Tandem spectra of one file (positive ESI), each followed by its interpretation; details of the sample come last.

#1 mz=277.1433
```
259.1331 / 100 C16H19O3+ loss of H2O
231.1746 / 94
231.1391 / 91 C15H19O2+ loss of CH2O2
135.0803 / 56 C9H11O+
179.0703 / 47 C10H11O3+ loss of C6H10O
217.1225 / 43 C14H17O2+ loss of C2H4O2
93.0700 / 41 C7H9+
277.1426 / 40 C16H21O4+ precursor
81.0701 / 39 C6H9+
213.1638 / 37
121.1014 / 36 C9H13+
107.0855 / 30 C8H11+
135.1170 / 30 C10H15+
149.0964 / 28 C10H13O+
```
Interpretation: Ion formula C16H21O4+; adduct and structure open. It comes off at 3.9 min.
Chance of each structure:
  CC(=CCC1=C(C)C(=O)C(C)=C(C)C1=O)CCC(=O)O as [M+H]+ (0.10)
  Cc1c(C)c(O)c(C=CC2(C)CCC(=O)O2)c(C)c1O as [M+H]+ (0.05)
  Tocopheronic acid, CC1=C(C)C(=O)C(CCC(C)(O)CCC(=O)O)=C(C)C1=O as [M+H-H2O]+ (0.04)
  not listed (0.81)

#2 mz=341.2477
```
341.2482 / 100 C23H33O2+ precursor
159.1173 / 15 C12H15+
213.1640 / 15 C16H21+
323.2369 / 13 C23H31O+ loss of H2O
281.2253 / 13
107.0859 / 12 C8H11+
133.1012 / 12 C10H13+
93.0700 / 12 C7H9+
161.1327 / 10 C12H17+
171.1172 / 10 C13H15+
81.0701 / 10 C6H9+
199.1483 / 9 C15H19+
95.0857 / 9 C7H11+
147.1171 / 9 C11H15+
```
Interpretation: Ion formula C23H33O2+; adduct and structure open. It comes off at 3.9 min.

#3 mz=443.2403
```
443.2404 / 100 C24H36NaO6+ precursor
425.2293 / 32 C24H34NaO5+ loss of H2O
426.2343 / 5
403.2453 / 5
109.1014 / 2 C8H13+
81.0702 / 2 C6H9+
168.1019 / 2
95.0856 / 1 C7H11+
119.0853 / 1 C9H11+
```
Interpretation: Ion C24H36NaO6+, likely [M+Na]+ of C24H36O6; structure open. It comes off at 4.0 min.

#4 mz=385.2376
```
385.2377 / 100 C24H33O4+ precursor
367.2271 / 51 C24H31O3+ loss of H2O
273.1490 / 33 C17H21O3+
349.2171 / 24 C24H29O2+ loss of 2 H2O
339.2324 / 16 C23H31O2+ loss of CH2O2
227.1437 / 14 C16H19O+
93.0701 / 12 C7H9+
255.1377 / 11 C17H19O2+
145.1011 / 11 C11H13+
173.0964 / 10 C12H13O+
95.0857 / 8 C7H11+
85.0649 / 8 C5H9O+
81.0702 / 7 C6H9+
209.1328 / 7 C16H17+
```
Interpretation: Ion formula C24H33O4+; adduct and structure open. It comes off at 4.0 min.

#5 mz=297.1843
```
297.1850 / 100 C20H25O2+ precursor
145.1013 / 50 C11H13+
251.1796 / 41 C19H23+ loss of CH2O2
131.0856 / 34 C10H11+
211.1483 / 17 C16H19+ loss of C4H6O2
195.1171 / 15 C15H15+
157.1015 / 14 C12H13+
133.1012 / 13 C10H13+
119.0857 / 13 C9H11+
209.1328 / 12 C16H17+ loss of C4H8O2
252.1857 / 10
269.1539 / 9 C18H21O2+ loss of C2H4
107.0856 / 8 C8H11+
169.1012 / 8 C13H13+
```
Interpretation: Ion formula C20H25O2+; adduct and structure open. It comes off at 4.0 min.

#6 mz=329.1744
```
201.0911 / 100 C13H13O2+
329.1749 / 36 C20H25O4+ precursor
227.1069 / 11 C15H15O2+
213.0911 / 9 C14H13O2+
283.1690 / 9 C19H23O2+ loss of CH2O2
161.0599 / 8 C10H9O2+
202.0948 / 8
159.0806 / 7
145.1012 / 4
265.1591 / 4 C19H21O+ loss of CH2O2 + H2O
173.0964 / 3 C12H13O+
187.1118 / 3 C13H15O+
```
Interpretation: Level 3: related to the [M+H]+ ion of 1,4a-dimethyl-9-oxo-7-propan-2-yl-3,4,10,10a-tetrahydro-2H-phenanthrene-1-carboxylic acid, CC(C)c1ccc2c(c1)C(=O)CC1C(C)(C(=O)O)CCCC21C, with +O -H2 (+13.9793 Da). Likely C20H24O4, observed as [M+H]+. Most simply CH2 oxidized to a carbonyl, position undetermined. The formula is firmer than the structure. It comes off at 4.0 min.

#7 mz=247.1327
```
229.1225 / 100 C15H17O2+ loss of H2O
187.1118 / 71 C13H15O+ loss of C2H4O2
247.1329 / 56 C15H19O3+ precursor
201.1275 / 53 C14H17O+ loss of CH2O2
99.0441 / 52 C5H7O2+
185.0963 / 32 C13H13O+ loss of C2H6O2
159.1171 / 31 C12H15+ loss of C3H4O3
145.0649 / 22 C10H9O+
133.0649 / 19 C9H9O+
119.0856 / 19 C9H11+
101.0598 / 18 C5H9O2+
211.1118 / 18 C15H15O+ loss of 2 H2O
183.1170 / 17 C14H15+ loss of CH2O2 + H2O
169.1014 / 15 C13H13+ loss of C2H6O3
```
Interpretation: Ion formula C15H19O3+; adduct and structure open. It comes off at 4.0 min.

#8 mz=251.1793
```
251.1798 / 100 C19H23+ precursor
195.1171 / 55 C15H15+ loss of C4H8
145.1014 / 26 C11H13+
181.1012 / 20 C14H13+ loss of C5H10
209.1329 / 17 C16H17+ loss of C3H6
223.1485 / 11 C17H19+ loss of C2H4
236.1559 / 11 C18H20+•
117.0703 / 9 C9H9+
119.0859 / 7 C9H11+
133.1012 / 7 C10H13+
95.0857 / 6 C7H11+
81.0702 / 6 C6H9+
157.1014 / 5 C12H13+ loss of C7H10
196.1210 / 5
```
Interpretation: Ion formula C19H23+; adduct and structure open. Co-elutes with scan 5, which gives this ion as a fragment: possibly formed in the source. It comes off at 4.0 min.

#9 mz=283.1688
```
283.1692 / 100 C19H23O2+ precursor
237.1641 / 39 C18H21+ loss of CH2O2
189.0912 / 20 C12H13O2+ loss of C7H10
143.0856 / 17 C11H11+
195.1171 / 13 C15H15+ loss of C4H8O2
227.1070 / 12 C15H15O2+ loss of C4H8
131.0859 / 11 C10H11+
181.1015 / 10 C14H13+
95.0858 / 9 C7H11+
203.1069 / 9 C13H15O2+ loss of C6H8
213.0916 / 9 C14H13O2+ loss of C5H10
81.0702 / 6 C6H9+
155.0859 / 6 C12H11+
119.0857 / 6 C9H11+
```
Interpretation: Ion formula C19H23O2+; adduct and structure open. Possibly formed in the source. It comes off at 4.0 min.

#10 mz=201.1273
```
201.1276 / 100 C14H17O+ precursor
145.1014 / 32 C11H13+ loss of C3H4O
159.1174 / 29 C12H15+ loss of C2H2O
183.1171 / 19 C14H15+ loss of H2O
155.0856 / 18 C12H11+ loss of C2H6O
173.0959 / 18 C12H13O+ loss of C2H4
117.0699 / 16 C9H9+ loss of C5H8O
131.0856 / 14 C10H11+ loss of C4H6O
145.0647 / 8 C10H9O+ loss of C4H8
173.1324 / 8 C13H17+ loss of CO
171.1175 / 8 C13H15+ loss of CH2O
172.0883 / 6 C12H12O+•
119.0851 / 6 C9H11+ loss of C5H6O
107.0857 / 6 C8H11+ loss of C6H6O
```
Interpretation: Ion formula C14H17O+; adduct and structure open. Co-elutes with scan 7, which gives this ion as a fragment: possibly formed in the source. It comes off at 4.0 min.

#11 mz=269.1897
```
269.1901 / 100 C19H25O+ precursor
251.1796 / 20 C19H23+ loss of H2O
175.1119 / 16 C12H15O+ loss of C7H10
195.1170 / 10 C15H15+ loss of C4H10O
95.0856 / 8 C7H11+
181.1015 / 7 C14H13+ loss of C5H12O
209.1327 / 7 C16H17+ loss of C3H8O
189.1274 / 6 C13H17O+ loss of C6H8
213.1281 / 6 C15H17O+ loss of C4H8
169.1016 / 5 C13H13+
157.1014 / 5 C12H13+
223.1487 / 5 C17H19+ loss of C2H6O
129.0697 / 4 C10H9+
199.1116 / 4 C14H15O+ loss of C5H10
```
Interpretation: Ion formula C19H25O+; adduct and structure open. It comes off at 4.0 min.

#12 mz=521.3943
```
84.0810 / 100 C5H10N+
129.1024 / 97 C6H13N2O+
521.3970 / 75 C30H53N2O5+ precursor
130.0864 / 61 C6H12NO2+
147.1129 / 51 C6H15N2O2+
503.3842 / 39 C30H51N2O4+ loss of H2O
485.3745 / 33 C30H49N2O3+ loss of 2 H2O
81.0701 / 17 C6H9+
135.1169 / 14 C10H15+
161.1329 / 13 C12H17+
339.2687 / 13
321.2586 / 13
121.1014 / 10 C9H13+
175.1485 / 6 C13H19+
```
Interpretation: Ion C30H53N2O5+, likely [M+H]+ of C30H52N2O5; structure open. Likely class: Steroids and steroid derivatives. It comes off at 4.0 min.

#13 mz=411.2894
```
411.2888 / 100 C27H39O3+ precursor
157.1013 / 58 C12H13+
81.0701 / 34 C6H9+
95.0856 / 24 C7H11+
159.1170 / 20 C12H15+
145.1014 / 19 C11H13+
211.1480 / 17 C16H19+
183.1169 / 17 C14H15+
253.1954 / 16 C19H25+
252.1870 / 16 C19H24+•
109.1014 / 15 C8H13+
197.1326 / 14 C15H17+
107.0856 / 13 C8H11+
171.1171 / 13 C13H15+
```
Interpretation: Ion formula C27H39O3+; adduct and structure open. It comes off at 4.0 min.

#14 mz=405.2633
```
351.2323 / 100 C24H31O2+ loss of 3 H2O
387.2535 / 82 C24H35O4+ loss of H2O
369.2430 / 77 C24H33O3+ loss of 2 H2O
333.2217 / 48 C24H29O+ loss of H8O4
209.1330 / 41 C16H17+
405.2660 / 39 C24H37O5+ precursor
323.2367 / 35 C23H31O+ loss of CH6O4
243.1381 / 34 C16H19O2+
145.1014 / 28 C11H13+
95.0857 / 28 C7H11+
199.1483 / 27 C15H19+
197.1328 / 25 C15H17+
227.1434 / 24 C16H19O+
107.0856 / 24 C8H11+
```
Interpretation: Ion formula C24H37O5+; adduct and structure open. Likely class: Steroids and steroid derivatives. It comes off at 4.0 min.

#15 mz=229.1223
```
229.1230 / 100 C15H17O2+ precursor
183.1174 / 61 C14H15+ loss of CH2O2
147.0809 / 47 C10H11O+ loss of C5H6O
211.1488 / 42
145.1018 / 41 C11H13+ loss of C4H4O2
147.1173 / 40 C11H15+ loss of C4H2O2
155.0856 / 38 C12H11+ loss of C3H6O2
159.1174 / 38 C12H15+ loss of C3H2O2
173.1329 / 36 C13H17+ loss of C2O2
171.1171 / 35 C13H15+ loss of C2H2O2
185.0967 / 25 C13H13O+ loss of C2H4O
169.1014 / 24 C13H13+ loss of C2H4O2
201.1643 / 24
173.0963 / 23 C12H13O+ loss of C3H4O
```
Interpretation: Ion formula C15H17O2+; adduct and structure open. It comes off at 4.0 min.

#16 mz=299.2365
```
299.2369 / 100 C21H31O+ precursor
281.2262 / 60 C21H29+ loss of H2O
145.1013 / 20 C11H13+
121.1014 / 17 C9H13+
159.1171 / 16 C12H15+
95.0856 / 15 C7H11+
147.1170 / 15 C11H15+
201.1638 / 14 C15H21+ loss of C6H10O
173.1325 / 14 C13H17+
109.1012 / 13 C8H13+
271.2419 / 12 C20H31+ loss of CO
185.1326 / 12 C14H17+
135.1170 / 12 C10H15+
81.0701 / 12 C6H9+
```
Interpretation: Ion formula C21H31O+; adduct and structure open. It comes off at 4.0 min.

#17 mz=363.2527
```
327.2321 / 100 C22H31O2+ loss of 2 H2O
253.1952 / 54
159.1172 / 27 C12H15+
161.1331 / 19 C12H17+
345.2427 / 17 C22H33O3+ loss of H2O
299.2370 / 17
81.0702 / 16 C6H9+
271.2052 / 16
133.1016 / 15 C10H13+
121.1013 / 14 C9H13+
145.1012 / 14 C11H13+
147.1169 / 14 C11H15+
281.2271 / 13 C21H29+ loss of CH6O4
309.2197 / 13
```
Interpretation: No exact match. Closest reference: cholic acid, CC(CCC(=O)O)C1CCC2C3C(O)CC4CC(O)CCC4(C)C3CC(O)C12C ([M+H-H2O]+ 391.2843), shifted by -28.0313 (-C2H4). Ion formula C22H35O4+. The scaffold is a hypothesis. It comes off at 4.0 min.

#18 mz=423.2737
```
351.2323 / 100 C24H31O2+ loss of H8O4
369.2424 / 93 C24H33O3+ loss of 3 H2O
387.2555 / 49
323.2360 / 41
243.1372 / 39
333.2213 / 38 C24H29O+ loss of H10O5
95.0857 / 38 C7H11+
353.2487 / 38
371.2592 / 37
197.1327 / 30 C15H17+
305.2270 / 29 C23H29+
405.2631 / 26 C24H37O5+ loss of H2O
81.0702 / 26 C6H9+
145.1011 / 25 C11H13+
```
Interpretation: Ion C24H39O6+, likely [M+H]+ of C24H38O6; structure open. It comes off at 4.0 min.
Chance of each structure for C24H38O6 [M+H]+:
  CC(CCC(=O)O)C1CCC2C3C(=O)C(O)C4CC(O)CCC4(C)C3CC(O)C12C (0.09)
  CC(CCC(=O)O)C1CCC2C3C(O)CC4CC(O)CCC4(C)C3C(=O)C(O)C12C (0.08)
  not listed (0.83)

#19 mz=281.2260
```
281.2263 / 100 C21H29+ precursor
185.1327 / 18 C14H17+ loss of C7H12
211.1479 / 12 C16H19+ loss of C5H10
159.1171 / 11 C12H15+
225.1646 / 11 C17H21+ loss of C4H8
199.1485 / 10 C15H19+ loss of C6H10
157.1016 / 9 C12H13+
171.1167 / 9 C13H15+
197.1324 / 9 C15H17+ loss of C6H12
133.1015 / 8 C10H13+
131.0859 / 6 C10H11+
95.0857 / 5 C7H11+
81.0703 / 5 C6H9+
145.1017 / 5 C11H13+
```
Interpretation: Ion formula C21H29+; adduct and structure open. It comes off at 4.0 min.

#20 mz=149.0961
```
149.0963 / 100 C10H13O+ precursor
121.1013 / 20 C9H13+ loss of CO
93.0700 / 17 C7H9+ loss of C3H4O
105.0700 / 8 C8H9+ loss of C2H4O
79.0545 / 5 C6H7+ loss of C4H6O
91.0544 / 5 C7H7+ loss of C3H6O
107.0857 / 4 C8H11+ loss of C2H2O
131.0856 / 2 C10H11+ loss of H2O
81.0702 / 2 C6H9+ loss of C4H4O
123.0805 / 1 C8H11O+ loss of C2H2
119.0855 / 1 C9H11+ loss of CH2O
121.0286 / 1
103.0543 / 1
122.1044 / 1
```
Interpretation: Ion formula C10H13O+; adduct and structure open. It comes off at 4.0 min.

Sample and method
Source: Rattus norvegicus
Mass spectrometer: Q Exactive
Preparation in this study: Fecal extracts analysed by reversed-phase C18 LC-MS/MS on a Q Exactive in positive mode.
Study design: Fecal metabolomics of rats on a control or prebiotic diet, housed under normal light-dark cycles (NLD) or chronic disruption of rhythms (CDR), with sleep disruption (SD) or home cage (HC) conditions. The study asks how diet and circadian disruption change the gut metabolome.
Sample metadata: treatment: control diet; material: feces; setting: normal light-dark cycle
Study: ONR Primary - Rat - fecal
Tags: ONR, Stool, metabolomics, sleep, GNPS
